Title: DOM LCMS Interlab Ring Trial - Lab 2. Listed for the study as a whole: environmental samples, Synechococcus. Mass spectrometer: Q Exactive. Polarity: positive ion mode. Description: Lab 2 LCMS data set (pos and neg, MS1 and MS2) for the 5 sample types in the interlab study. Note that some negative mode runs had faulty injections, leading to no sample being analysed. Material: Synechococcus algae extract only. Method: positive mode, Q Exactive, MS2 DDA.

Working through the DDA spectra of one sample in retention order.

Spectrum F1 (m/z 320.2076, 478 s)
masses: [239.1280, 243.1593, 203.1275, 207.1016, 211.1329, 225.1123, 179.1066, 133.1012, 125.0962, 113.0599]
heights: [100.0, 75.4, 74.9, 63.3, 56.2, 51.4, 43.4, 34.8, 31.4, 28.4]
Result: Ion C15H30NO6+, likely [M+NH4]+ of C15H26O6; structure open.
Assigned peaks: 113.0599 C6H9O2+; 133.1012 C10H13+ (loss of C5H17NO6); 203.1275 C10H19O4+ (loss of C5H11NO2); 207.1016 C12H15O3+ (loss of C3H15NO3); 211.1329 C12H19O3+ (loss of C3H11NO3); 225.1123 C12H17O4+ (loss of C3H13NO2); 239.1280 C13H19O4+ (loss of C2H11NO2); 243.1593 C13H23O4+ (loss of C2H7NO2)

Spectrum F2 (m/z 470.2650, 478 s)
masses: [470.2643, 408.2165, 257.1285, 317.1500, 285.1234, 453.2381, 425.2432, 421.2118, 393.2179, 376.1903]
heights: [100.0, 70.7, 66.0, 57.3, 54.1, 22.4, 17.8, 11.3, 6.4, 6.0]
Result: Composition C26H36N3O5+; not identified further.
Assigned peaks: 257.1285 C15H17N2O2+; 285.1234 C16H17N2O3+ (loss of C10H19NO2); 317.1500 C17H21N2O4+ (loss of C9H15NO); 376.1903 C24H26NO3+ (loss of C2H10N2O2); 393.2179 C24H29N2O3+ (loss of C2H7NO2); 408.2165 C25H30NO4+ (loss of CH6N2O); 421.2118 C25H29N2O4+ (loss of CH7NO); 425.2432 C25H33N2O4+ (loss of CH3NO); 453.2381 C26H33N2O5+ (loss of NH3); 470.2643 precursor

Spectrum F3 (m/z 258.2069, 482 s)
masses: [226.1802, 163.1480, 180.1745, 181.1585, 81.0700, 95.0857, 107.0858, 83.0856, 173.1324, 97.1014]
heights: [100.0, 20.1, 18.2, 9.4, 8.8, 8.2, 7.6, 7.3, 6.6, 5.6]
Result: Composition C14H28NO3+; not identified further. Likely class: Fatty Acyls.
Assigned peaks: 81.0700 C6H9+ (loss of C8H19NO3); 83.0856 C6H11+ (loss of C8H17NO3); 95.0857 C7H11+ (loss of C7H17NO3); 97.1014 C7H13+ (loss of C7H15NO3); 107.0858 C8H11+ (loss of C6H17NO3); 163.1480 C12H19+ (loss of C2H9NO3); 173.1324 C13H17+ (loss of CH11NO3); 180.1745 C12H22N+ (loss of C2H6O3); 181.1585 C12H21O+ (loss of C2H7NO2); 226.1802 C13H24NO2+ (loss of CH4O)

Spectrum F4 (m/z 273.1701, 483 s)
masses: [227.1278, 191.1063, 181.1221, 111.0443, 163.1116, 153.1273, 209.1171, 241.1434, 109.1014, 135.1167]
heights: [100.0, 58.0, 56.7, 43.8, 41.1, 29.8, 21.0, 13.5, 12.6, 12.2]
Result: Ion C14H25O5+, likely [M+H]+ of C14H24O5; structure open.
Assigned peaks: 109.1014 C8H13+ (loss of C6H12O5); 111.0443 C6H7O2+ (loss of C8H18O3); 135.1167 C10H15+ (loss of C4H10O5); 153.1273 C10H17O+ (loss of C4H8O4); 163.1116 C11H15O+ (loss of C3H10O4); 181.1221 C11H17O2+ (loss of C3H8O3); 191.1063 C12H15O2+ (loss of C2H10O3); 209.1171 C12H17O3+ (loss of C2H8O2); 227.1278 C12H19O4+ (loss of C2H6O); 241.1434 C13H21O4+ (loss of CH4O)

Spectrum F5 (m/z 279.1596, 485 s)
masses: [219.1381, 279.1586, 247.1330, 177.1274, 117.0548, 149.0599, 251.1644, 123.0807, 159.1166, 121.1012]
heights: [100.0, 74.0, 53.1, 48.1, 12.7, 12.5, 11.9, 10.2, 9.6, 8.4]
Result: Level 3: related to the [M+H]+ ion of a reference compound, CC(C(=O)O)=C1CCC2(C)CCC(=O)C(C)C2C1=O, with +CH2 (+14.0157 Da). So [M+H]+ of C16H22O4. Treat the relationship as a lead only.
Assigned peaks: 159.1166 C12H15+ (loss of C4H8O4); 177.1274 C12H17O+ (loss of C4H6O3); 219.1381 C14H19O2+ (loss of C2H4O2); 247.1330 C15H19O3+ (loss of CH4O); 251.1644 C15H23O3+ (loss of CO); 279.1586 precursor

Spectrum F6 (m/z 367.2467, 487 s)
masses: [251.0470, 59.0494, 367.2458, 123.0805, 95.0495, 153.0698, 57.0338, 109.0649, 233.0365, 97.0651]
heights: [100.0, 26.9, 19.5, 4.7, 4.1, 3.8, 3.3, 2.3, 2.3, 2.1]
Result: Unassigned.

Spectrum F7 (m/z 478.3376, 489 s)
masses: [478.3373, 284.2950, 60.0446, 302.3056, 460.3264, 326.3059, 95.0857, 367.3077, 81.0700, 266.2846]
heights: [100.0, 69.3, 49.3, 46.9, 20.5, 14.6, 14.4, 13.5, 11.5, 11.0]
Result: Composition C24H48NO8+; not identified further.
Assigned peaks: 60.0446 C2H6NO+; 81.0700 C6H9+; 95.0857 C7H11+; 266.2846 C18H36N+; 284.2950 C18H38NO+ (loss of C6H10O7); 302.3056 C18H40NO2+ (loss of C6H8O6); 326.3059 C20H40NO2+ (loss of C4H8O6); 460.3264 C24H46NO7+ (loss of H2O); 478.3373 precursor

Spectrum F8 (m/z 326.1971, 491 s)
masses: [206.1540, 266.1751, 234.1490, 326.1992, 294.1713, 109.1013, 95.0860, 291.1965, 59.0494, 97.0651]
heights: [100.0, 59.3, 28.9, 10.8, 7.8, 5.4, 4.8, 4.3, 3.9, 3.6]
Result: Composition C17H28NO5+; not identified further. Likely class: Carboxylic acids and derivatives.
Assigned peaks: 95.0860 C7H11+; 109.1013 C8H13+; 206.1540 C13H20NO+ (loss of C4H8O4); 234.1490 C14H20NO2+ (loss of C3H8O3); 266.1751 C15H24NO3+ (loss of C2H4O2); 294.1713 C16H24NO4+ (loss of CH4O); 326.1992 precursor

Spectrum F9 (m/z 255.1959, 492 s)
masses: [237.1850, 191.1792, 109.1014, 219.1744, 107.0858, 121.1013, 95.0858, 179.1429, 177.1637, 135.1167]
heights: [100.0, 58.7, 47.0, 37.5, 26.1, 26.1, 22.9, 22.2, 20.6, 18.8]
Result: Composition C15H27O3+; not identified further.
Assigned peaks: 95.0858 C7H11+ (loss of C8H16O3); 107.0858 C8H11+ (loss of C7H16O3); 109.1014 C8H13+ (loss of C7H14O3); 135.1167 C10H15+ (loss of C5H12O3); 177.1637 C13H21+ (loss of C2H6O3); 179.1429 C12H19O+ (loss of C3H8O2); 191.1792 C14H23+ (loss of CH2O2 + H2O); 219.1744 C15H23O+ (loss of 2 H2O); 237.1850 C15H25O2+ (loss of H2O)

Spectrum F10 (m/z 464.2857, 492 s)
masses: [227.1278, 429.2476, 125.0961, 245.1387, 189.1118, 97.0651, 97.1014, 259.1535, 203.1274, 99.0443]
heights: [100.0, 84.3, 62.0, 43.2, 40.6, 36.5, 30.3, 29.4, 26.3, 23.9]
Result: Ion C22H42NO9+, likely [M+NH4]+ of C22H38O9; structure open.
Assigned peaks: 97.0651 C6H9O+; 97.1014 C7H13+; 99.0443 C5H7O2+; 189.1118 C9H17O4+; 203.1274 C10H19O4+; 227.1278 C12H19O4+; 245.1387 C12H21O5+; 259.1535 C13H23O5+; 429.2476 C22H37O8+ (loss of H2O + NH3)
Possible structures for C22H38O9 [M+NH4]+ (probability): 0.05 COC(=O)CCCCCCCC(=O)OCC(O)COC(=O)CCCCCCCC(=O)O (in silico); 0.04 COC(=O)CCCCCCCC(=O)OC(CO)COC(=O)CCCCCCCC(=O)O (in silico); 0.04 COC(=O)CCCCCCCC(=O)OCC(CO)OC(=O)CCCCCCCC(=O)O (in silico); 0.87 not listed

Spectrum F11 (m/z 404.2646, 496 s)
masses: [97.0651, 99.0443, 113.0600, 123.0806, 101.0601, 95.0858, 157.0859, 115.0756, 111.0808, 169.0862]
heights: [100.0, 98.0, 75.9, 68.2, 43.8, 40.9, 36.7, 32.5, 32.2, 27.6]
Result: Ion C20H38NO7+, likely [M+NH4]+ of C20H34O7; structure open.
Assigned peaks: 95.0858 C7H11+; 97.0651 C6H9O+; 99.0443 C5H7O2+; 101.0601 C5H9O2+; 111.0808 C7H11O+; 113.0600 C6H9O2+; 115.0756 C6H11O2+; 157.0859 C8H13O3+; 169.0862 C9H13O3+

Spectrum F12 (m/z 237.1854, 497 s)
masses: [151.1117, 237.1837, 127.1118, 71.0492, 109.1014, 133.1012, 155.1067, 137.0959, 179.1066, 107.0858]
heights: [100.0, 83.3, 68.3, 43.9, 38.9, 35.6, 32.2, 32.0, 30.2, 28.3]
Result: Composition C15H25O2+; not identified further.
Assigned peaks: 71.0492 C4H7O+ (loss of C11H18O); 107.0858 C8H11+ (loss of C7H14O2); 109.1014 C8H13+ (loss of C7H12O2); 127.1118 C8H15O+ (loss of C7H10O); 133.1012 C10H13+ (loss of C5H12O2); 151.1117 C10H15O+ (loss of C5H10O); 155.1067 C9H15O2+ (loss of C6H10); 179.1066 C11H15O2+ (loss of C4H10); 237.1837 precursor

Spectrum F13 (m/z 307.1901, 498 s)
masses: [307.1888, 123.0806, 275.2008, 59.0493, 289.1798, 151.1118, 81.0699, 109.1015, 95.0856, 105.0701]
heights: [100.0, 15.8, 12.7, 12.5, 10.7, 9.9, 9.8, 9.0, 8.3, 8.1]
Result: No annotation.

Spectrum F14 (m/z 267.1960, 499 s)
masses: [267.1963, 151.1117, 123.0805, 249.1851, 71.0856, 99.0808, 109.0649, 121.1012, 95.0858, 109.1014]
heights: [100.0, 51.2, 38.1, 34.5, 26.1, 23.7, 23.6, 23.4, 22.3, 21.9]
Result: Level 3: related to FA 18:3;O, with -C2H4 (-28.0313 Da). That gives C16H26O3 ([M+H]+). The scaffold is a hypothesis.
Assigned peaks: 71.0856 C5H11+ (loss of C11H16O3); 95.0858 C7H11+ (loss of C9H16O3); 99.0808 C6H11O+ (loss of C10H16O2); 109.0649 C7H9O+ (loss of C9H18O2); 109.1014 C8H13+ (loss of C8H14O3); 151.1117 C10H15O+ (loss of C6H12O2); 249.1851 C16H25O2+ (loss of H2O); 267.1963 precursor

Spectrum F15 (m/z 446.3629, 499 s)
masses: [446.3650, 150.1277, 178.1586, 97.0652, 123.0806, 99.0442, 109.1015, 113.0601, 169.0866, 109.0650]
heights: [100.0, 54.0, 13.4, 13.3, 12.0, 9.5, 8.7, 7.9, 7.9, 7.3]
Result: Best ion formula, uncertain: C28H48NO3+.
Assigned peaks: 97.0652 C6H9O+; 99.0442 C5H7O2+; 109.0650 C7H9O+; 109.1015 C8H13+; 113.0601 C6H9O2+; 150.1277 C10H16N+; 169.0866 C9H13O3+; 178.1586 C12H20N+; 446.3650 precursor

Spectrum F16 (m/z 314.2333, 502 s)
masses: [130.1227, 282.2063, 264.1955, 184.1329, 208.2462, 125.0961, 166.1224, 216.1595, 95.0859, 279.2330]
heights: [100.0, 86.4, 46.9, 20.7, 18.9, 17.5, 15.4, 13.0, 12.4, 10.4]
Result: Composition C17H32NO4+; not identified further.
Assigned peaks: 95.0859 C7H11+; 130.1227 C7H16NO+ (loss of C10H16O3); 166.1224 C10H16NO+ (loss of C7H16O3); 184.1329 C10H18NO2+ (loss of C7H14O2); 216.1595 C11H22NO3+ (loss of C6H10O); 264.1955 C16H26NO2+ (loss of CH6O2); 282.2063 C16H28NO3+ (loss of CH4O)

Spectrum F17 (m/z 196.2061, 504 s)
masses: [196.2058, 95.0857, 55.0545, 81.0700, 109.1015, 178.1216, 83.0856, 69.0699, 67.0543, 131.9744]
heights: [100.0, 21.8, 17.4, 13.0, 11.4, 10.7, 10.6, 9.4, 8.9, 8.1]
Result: Composition C13H26N+; not identified further.
Assigned peaks: 55.0545 C4H7+ (loss of C9H19N); 67.0543 C5H7+ (loss of C8H19N); 69.0699 C5H9+ (loss of C8H17N); 81.0700 C6H9+ (loss of C7H17N); 83.0856 C6H11+ (loss of C7H15N); 95.0857 C7H11+ (loss of C6H15N); 109.1015 C8H13+ (loss of C5H13N); 196.2058 precursor

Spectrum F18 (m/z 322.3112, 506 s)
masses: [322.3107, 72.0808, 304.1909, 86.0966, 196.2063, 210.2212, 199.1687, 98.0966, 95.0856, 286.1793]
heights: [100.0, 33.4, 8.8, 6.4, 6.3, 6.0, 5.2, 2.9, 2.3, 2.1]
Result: Composition C21H40NO+; not identified further.
Assigned peaks: 72.0808 C4H10N+; 86.0966 C5H12N+; 95.0856 C7H11+; 98.0966 C6H12N+; 196.2063 C13H26N+ (loss of C8H14O); 210.2212 C14H28N+ (loss of C7H12O); 322.3107 precursor

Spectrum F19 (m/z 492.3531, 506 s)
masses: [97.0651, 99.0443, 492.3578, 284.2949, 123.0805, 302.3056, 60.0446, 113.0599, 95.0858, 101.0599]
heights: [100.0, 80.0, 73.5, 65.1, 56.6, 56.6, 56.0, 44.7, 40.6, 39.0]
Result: Not annotated.

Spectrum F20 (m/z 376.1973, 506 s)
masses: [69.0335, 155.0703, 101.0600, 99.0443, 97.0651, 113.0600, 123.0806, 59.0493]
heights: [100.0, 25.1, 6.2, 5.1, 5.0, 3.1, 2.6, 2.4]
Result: Level 4: C17H26O8 | [M+NH4]+.
Assigned peaks: 69.0335 C4H5O+; 97.0651 C6H9O+; 99.0443 C5H7O2+; 101.0600 C5H9O2+; 155.0703 C8H11O3+

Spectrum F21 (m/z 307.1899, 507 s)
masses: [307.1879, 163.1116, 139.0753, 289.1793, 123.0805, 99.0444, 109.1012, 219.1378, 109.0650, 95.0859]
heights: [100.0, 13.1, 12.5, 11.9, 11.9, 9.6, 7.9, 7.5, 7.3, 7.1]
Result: Not annotated.

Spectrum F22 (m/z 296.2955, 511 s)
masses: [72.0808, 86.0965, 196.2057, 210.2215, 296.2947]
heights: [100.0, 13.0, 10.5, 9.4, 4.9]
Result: Ion C19H38NO+, likely [M+H]+ of C19H37NO; structure open.
Assigned peaks: 72.0808 C4H10N+; 86.0965 C5H12N+; 196.2057 C13H26N+ (loss of C6H12O); 210.2215 C14H28N+ (loss of C5H10O); 296.2947 precursor

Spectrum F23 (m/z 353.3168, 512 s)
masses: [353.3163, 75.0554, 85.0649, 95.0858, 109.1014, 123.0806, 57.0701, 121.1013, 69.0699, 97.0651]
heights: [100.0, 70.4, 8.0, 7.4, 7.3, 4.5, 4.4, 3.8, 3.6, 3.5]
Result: Composition C21H41N2O2+; not identified further.
Assigned peaks: 57.0701 C4H9+; 69.0699 C5H9+; 75.0554 C2H7N2O+; 85.0649 C5H9O+; 95.0858 C7H11+; 97.0651 C6H9O+; 109.1014 C8H13+; 353.3163 precursor

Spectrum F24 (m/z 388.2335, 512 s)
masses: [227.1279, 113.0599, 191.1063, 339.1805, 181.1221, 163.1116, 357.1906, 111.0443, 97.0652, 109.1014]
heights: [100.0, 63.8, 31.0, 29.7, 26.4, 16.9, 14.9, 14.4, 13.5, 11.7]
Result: Ion C19H34NO7+, likely [M+NH4]+ of C19H30O7; structure open.
Assigned peaks: 97.0652 C6H9O+; 109.1014 C8H13+; 111.0443 C6H7O2+; 113.0599 C6H9O2+; 163.1116 C11H15O+; 181.1221 C11H17O2+; 191.1063 C12H15O2+ (loss of C7H19NO5); 227.1279 C12H19O4+ (loss of C7H15NO3); 339.1805 C18H27O6+ (loss of CH7NO); 357.1906 C18H29O7+ (loss of CH5N)

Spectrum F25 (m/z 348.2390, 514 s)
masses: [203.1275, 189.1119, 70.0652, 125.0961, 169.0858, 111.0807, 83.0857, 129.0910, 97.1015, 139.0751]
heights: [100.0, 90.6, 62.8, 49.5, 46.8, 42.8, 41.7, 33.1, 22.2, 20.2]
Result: Composition C17H34NO6+; not identified further. Likely class: Fatty Acyls.
Assigned peaks: 83.0857 C6H11+; 97.1015 C7H13+; 111.0807 C7H11O+; 129.0910 C7H13O2+; 139.0751 C8H11O2+; 169.0858 C9H13O3+ (loss of C8H21NO3); 189.1119 C9H17O4+ (loss of C8H17NO2); 203.1275 C10H19O4+ (loss of C7H15NO2)

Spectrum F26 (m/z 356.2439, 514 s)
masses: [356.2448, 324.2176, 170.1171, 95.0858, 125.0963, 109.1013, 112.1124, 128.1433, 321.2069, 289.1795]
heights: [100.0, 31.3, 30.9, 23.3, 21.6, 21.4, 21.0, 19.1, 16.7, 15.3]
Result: Composition C19H34NO5+; not identified further.
Assigned peaks: 95.0858 C7H11+; 109.1013 C8H13+; 170.1171 C9H16NO2+ (loss of C10H18O3); 289.1795 C18H25O3+ (loss of CH9NO2); 321.2069 C19H29O4+ (loss of H2O + NH3); 324.2176 C18H30NO4+ (loss of CH4O); 356.2448 precursor

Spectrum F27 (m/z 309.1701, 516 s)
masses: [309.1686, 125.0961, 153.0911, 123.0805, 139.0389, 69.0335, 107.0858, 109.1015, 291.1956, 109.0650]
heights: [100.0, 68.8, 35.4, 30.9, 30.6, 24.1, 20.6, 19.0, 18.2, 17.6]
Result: Composition C17H25O5+; not identified further.
Assigned peaks: 69.0335 C4H5O+; 107.0858 C8H11+; 109.0650 C7H9O+; 109.1015 C8H13+; 139.0389 C7H7O3+ (loss of C10H18O2); 153.0911 C9H13O2+ (loss of C8H12O3); 309.1686 precursor

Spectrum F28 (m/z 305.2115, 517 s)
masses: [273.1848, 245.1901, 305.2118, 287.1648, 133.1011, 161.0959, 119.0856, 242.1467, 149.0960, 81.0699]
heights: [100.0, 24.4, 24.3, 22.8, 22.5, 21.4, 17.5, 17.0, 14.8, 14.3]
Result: Composition C19H29O3+; not identified further.
Assigned peaks: 81.0699 C6H9+; 119.0856 C9H11+ (loss of C10H18O3); 133.1011 C10H13+ (loss of C9H16O3); 149.0960 C10H13O+ (loss of C9H16O2); 161.0959 C11H13O+ (loss of C8H16O2); 245.1901 C17H25O+ (loss of C2H4O2); 273.1848 C18H25O2+ (loss of CH4O); 305.2118 precursor

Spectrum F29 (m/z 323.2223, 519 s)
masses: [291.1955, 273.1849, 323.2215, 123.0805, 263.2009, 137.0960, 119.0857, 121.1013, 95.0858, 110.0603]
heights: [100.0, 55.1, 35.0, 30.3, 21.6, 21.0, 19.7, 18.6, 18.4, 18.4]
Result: Composition C19H31O4+; not identified further.
Assigned peaks: 95.0858 C7H11+; 119.0857 C9H11+; 263.2009 C17H27O2+ (loss of C2H4O2); 273.1849 C18H25O2+ (loss of CH6O2); 291.1955 C18H27O3+ (loss of CH4O); 323.2215 precursor

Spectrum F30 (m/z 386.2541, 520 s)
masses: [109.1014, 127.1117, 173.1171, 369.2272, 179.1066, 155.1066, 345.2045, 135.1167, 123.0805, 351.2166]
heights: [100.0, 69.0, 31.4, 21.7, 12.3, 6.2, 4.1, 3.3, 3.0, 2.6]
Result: Ion C20H36NO6+, likely [M+NH4]+ of C20H32O6; structure open.
Assigned peaks: 109.1014 C8H13+; 127.1117 C8H15O+; 155.1066 C9H15O2+; 173.1171 C9H17O3+; 179.1066 C11H15O2+; 369.2272 C20H33O6+ (loss of NH3)

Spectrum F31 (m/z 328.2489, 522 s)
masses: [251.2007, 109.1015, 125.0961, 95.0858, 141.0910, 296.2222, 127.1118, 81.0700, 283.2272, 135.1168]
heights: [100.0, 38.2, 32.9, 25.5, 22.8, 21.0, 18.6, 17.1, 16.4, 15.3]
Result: Composition C18H34NO4+; not identified further.
Assigned peaks: 81.0700 C6H9+; 95.0858 C7H11+; 109.1015 C8H13+; 127.1118 C8H15O+; 135.1168 C10H15+ (loss of C8H19NO4); 141.0910 C8H13O2+ (loss of C10H21NO2); 251.2007 C16H27O2+ (loss of C2H7NO2); 283.2272 C17H31O3+ (loss of CH3NO); 296.2222 C17H30NO3+ (loss of CH4O)

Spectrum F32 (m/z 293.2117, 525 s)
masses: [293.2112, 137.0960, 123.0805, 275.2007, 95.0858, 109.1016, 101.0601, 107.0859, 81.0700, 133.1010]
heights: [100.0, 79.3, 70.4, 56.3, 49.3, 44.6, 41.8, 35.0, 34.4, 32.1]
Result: Composition C18H29O3+; not identified further.
Assigned peaks: 81.0700 C6H9+; 95.0858 C7H11+ (loss of C11H18O3); 101.0601 C5H9O2+ (loss of C13H20O); 107.0859 C8H11+ (loss of C10H18O3); 109.1016 C8H13+ (loss of C10H16O3); 133.1010 C10H13+ (loss of C8H16O3); 275.2007 C18H27O2+ (loss of H2O); 293.2112 precursor

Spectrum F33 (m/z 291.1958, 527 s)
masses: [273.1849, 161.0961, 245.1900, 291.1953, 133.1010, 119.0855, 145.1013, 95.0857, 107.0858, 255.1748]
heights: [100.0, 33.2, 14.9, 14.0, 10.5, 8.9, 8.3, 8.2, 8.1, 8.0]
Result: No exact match. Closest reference: FA 18:2;O3 ([M+H-2H2O]+ 293.2111), shifted by -2.0157 (-H2). Ion formula C18H27O3+. Treat the relationship as a lead only.
Assigned peaks: 95.0857 C7H11+ (loss of C11H16O3); 107.0858 C8H11+ (loss of C10H16O3); 119.0855 C9H11+ (loss of C9H16O3); 133.1010 C10H13+ (loss of C8H14O3); 145.1013 C11H13+ (loss of C7H14O3); 161.0961 C11H13O+ (loss of C7H14O2); 245.1900 C17H25O+ (loss of CH2O2); 255.1748 C18H23O+ (loss of 2 H2O); 273.1849 C18H25O2+ (loss of H2O); 291.1953 precursor

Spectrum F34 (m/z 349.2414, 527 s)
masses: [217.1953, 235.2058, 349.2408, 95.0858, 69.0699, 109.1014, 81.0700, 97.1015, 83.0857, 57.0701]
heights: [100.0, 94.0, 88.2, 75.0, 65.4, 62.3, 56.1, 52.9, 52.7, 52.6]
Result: Precursor ion composition C18H37O4S+; no structure assigned.
Assigned peaks: 57.0701 C4H9+; 69.0699 C5H9+; 81.0700 C6H9+; 83.0857 C6H11+; 95.0858 C7H11+; 97.1015 C7H13+; 109.1014 C8H13+; 217.1953 C16H25+ (loss of C2H12O4S); 235.2058 C16H27O+ (loss of C2H10O3S); 349.2408 precursor

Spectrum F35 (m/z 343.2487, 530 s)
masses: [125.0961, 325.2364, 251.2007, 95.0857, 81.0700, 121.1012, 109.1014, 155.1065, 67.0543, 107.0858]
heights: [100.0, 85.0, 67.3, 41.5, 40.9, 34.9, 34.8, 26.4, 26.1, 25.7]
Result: Ion C19H35O5+, likely [M+H]+ of C19H34O5; structure open.
Assigned peaks: 67.0543 C5H7+; 81.0700 C6H9+; 95.0857 C7H11+; 107.0858 C8H11+; 109.1014 C8H13+; 155.1065 C9H15O2+ (loss of C10H20O3); 251.2007 C16H27O2+ (loss of C3H8O3); 325.2364 C19H33O4+ (loss of H2O)

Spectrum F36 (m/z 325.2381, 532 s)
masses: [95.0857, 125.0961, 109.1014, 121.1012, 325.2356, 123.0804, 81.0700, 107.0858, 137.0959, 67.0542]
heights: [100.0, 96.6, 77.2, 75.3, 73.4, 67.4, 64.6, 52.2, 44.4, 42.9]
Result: No annotation.

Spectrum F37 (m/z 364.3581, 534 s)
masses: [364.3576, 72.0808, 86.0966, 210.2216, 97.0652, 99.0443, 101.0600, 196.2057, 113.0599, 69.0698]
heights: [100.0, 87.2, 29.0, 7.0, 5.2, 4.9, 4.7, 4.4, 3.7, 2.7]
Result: Composition C24H46NO+; not identified further.
Assigned peaks: 72.0808 C4H10N+; 86.0966 C5H12N+; 97.0652 C6H9O+; 196.2057 C13H26N+ (loss of C11H20O); 210.2216 C14H28N+ (loss of C10H18O); 364.3576 precursor
Possible structures for C24H47NO2 [M+H-H2O]+ (probability): 0.08 3-methyl-2-[[(Z)-octadec-9-enyl]amino]pentanoic acid, CCCCCCCCC=CCCCCCCCCNC(C(=O)O)C(C)CC; 0.05 4-methyl-2-[[(Z)-octadec-9-enyl]amino]pentanoic acid, CCCCCCCCC=CCCCCCCCCNC(CC(C)C)C(=O)O; 0.87 not listed

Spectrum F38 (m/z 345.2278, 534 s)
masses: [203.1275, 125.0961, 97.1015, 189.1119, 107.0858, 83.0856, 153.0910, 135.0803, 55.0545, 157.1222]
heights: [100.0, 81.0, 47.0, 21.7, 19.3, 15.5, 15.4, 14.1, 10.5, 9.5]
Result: Ion C18H33O6+, likely [M+H]+ of C18H32O6; structure open.
Assigned peaks: 55.0545 C4H7+; 83.0856 C6H11+; 97.1015 C7H13+; 107.0858 C8H11+; 135.0803 C9H11O+; 153.0910 C9H13O2+ (loss of C9H20O4); 157.1222 C9H17O2+ (loss of C9H16O4); 189.1119 C9H17O4+ (loss of C9H16O2); 203.1275 C10H19O4+ (loss of C8H14O2)
